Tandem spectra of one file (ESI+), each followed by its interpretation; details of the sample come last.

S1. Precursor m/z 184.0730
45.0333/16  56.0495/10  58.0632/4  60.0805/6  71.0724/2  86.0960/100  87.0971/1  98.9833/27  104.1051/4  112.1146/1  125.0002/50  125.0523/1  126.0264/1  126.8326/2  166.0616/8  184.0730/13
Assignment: Composition C5H15NO4P+; not identified further. tR 1.1 min.
Annotated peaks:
45.0333: C2H5O+
56.0495: C3H6N+
60.0805: C3H10N+
86.0960: C5H12N+
98.9833: H4O4P+
125.0002: C2H6O4P+
166.0616: C5H13NO3P+
184.0730: precursor

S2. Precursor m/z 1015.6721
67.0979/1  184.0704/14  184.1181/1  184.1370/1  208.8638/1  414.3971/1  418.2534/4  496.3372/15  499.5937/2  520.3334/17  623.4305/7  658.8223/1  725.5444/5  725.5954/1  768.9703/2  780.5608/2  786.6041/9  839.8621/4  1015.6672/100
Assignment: No confident match or formula. tR 5.0 min.

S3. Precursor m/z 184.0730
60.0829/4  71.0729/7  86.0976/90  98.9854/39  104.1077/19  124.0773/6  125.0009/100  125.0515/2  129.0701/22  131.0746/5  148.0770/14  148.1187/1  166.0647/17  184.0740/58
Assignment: C5H15NO4P, seen as [M]+. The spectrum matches Phosphocholine, C(COP(=O)(O)O)[N+](C)(C)C (MSI level 2). Class: Organic nitrogen compounds > Organonitrogen compounds. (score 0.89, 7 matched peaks). tR 2.0 min.
Annotated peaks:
86.0976: C5H12N+
98.9854: H4O4P+
104.1077: C5H14NO+ choline
125.0009: C2H6O4P+
166.0647: C5H13NO3P+
184.0740: precursor

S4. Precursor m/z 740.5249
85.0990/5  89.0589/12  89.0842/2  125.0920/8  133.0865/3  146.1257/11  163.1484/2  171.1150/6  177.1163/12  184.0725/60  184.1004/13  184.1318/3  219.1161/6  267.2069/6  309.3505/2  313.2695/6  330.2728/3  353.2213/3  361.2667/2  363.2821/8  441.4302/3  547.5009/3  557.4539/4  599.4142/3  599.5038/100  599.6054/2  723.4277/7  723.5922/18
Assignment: Composition C41H75NO8P+; not identified further. Class: Glycerophospholipids. tR 2.4 min.
Annotated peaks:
184.0725: C5H15NO4P+
267.2069: C13H32O3P+
599.5038: C39H67O4+

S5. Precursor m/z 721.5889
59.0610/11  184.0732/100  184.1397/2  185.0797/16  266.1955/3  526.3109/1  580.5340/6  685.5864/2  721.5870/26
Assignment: Unknown. tR 2.7 min.

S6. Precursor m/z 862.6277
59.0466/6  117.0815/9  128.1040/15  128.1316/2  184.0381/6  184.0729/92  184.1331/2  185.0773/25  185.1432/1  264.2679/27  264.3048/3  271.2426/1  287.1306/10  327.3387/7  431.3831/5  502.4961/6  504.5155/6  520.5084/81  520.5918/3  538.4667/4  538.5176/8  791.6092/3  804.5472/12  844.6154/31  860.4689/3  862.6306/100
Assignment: Fragments are those of a phosphatidylcholine. Mass fits PC 42:6, C50H88NO8P, as [M+H]+. tR 2.2 min.
Annotated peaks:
184.0729: C5H15NO4P+
264.2679: C18H34N+
502.4961: C34H64NO+
504.5155: C34H66NO+
520.5084: C34H66NO2+
538.5176: C34H68NO3+
804.5472: C46H79NO8P+
844.6154: C50H87NO7P+
862.6306: precursor

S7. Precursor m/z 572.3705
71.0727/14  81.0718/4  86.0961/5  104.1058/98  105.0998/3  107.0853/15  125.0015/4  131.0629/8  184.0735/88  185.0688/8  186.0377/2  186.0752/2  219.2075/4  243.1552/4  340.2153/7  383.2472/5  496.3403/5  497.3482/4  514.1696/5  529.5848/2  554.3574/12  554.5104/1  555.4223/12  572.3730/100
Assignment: lysophosphatidylcholine; LPC 22:4; C30H54NO7P; [M+H]+. The chain is known only by its carbons and double bonds. tR 5.3 min.
Annotated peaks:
86.0961: C5H12N+
104.1058: C5H14NO+
107.0853: C8H11+
125.0015: C2H6O4P+
184.0735: C5H15NO4P+
496.3403: C24H51NO7P+
554.3574: C30H53NO6P+
572.3730: precursor

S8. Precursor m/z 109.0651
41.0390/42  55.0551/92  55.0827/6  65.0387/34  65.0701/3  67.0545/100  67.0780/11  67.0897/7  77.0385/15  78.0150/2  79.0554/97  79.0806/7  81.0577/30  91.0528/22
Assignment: Ion C7H9O+, likely [M+H]+ of C7H8O; structure open. tR 5.3 min.
Annotated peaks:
41.0390: C3H5+
55.0551: C4H7+
65.0387: C5H5+
67.0545: C5H7+
77.0385: C6H5+
79.0554: C6H7+
91.0528: C7H7+
Chance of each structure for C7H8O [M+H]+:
hepta-2,4-dien-6-yn-1-ol, C#CC=CC=CCO 0.09
Benzyl alcohol, OCc1ccccc1 0.08
something else 0.83

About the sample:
Sample origin: Homo sapiens
Mass spectrometer: 6545 Q-TOF LC/MS
Dose: 10 uL injection
Gradient duration: 120 min
Data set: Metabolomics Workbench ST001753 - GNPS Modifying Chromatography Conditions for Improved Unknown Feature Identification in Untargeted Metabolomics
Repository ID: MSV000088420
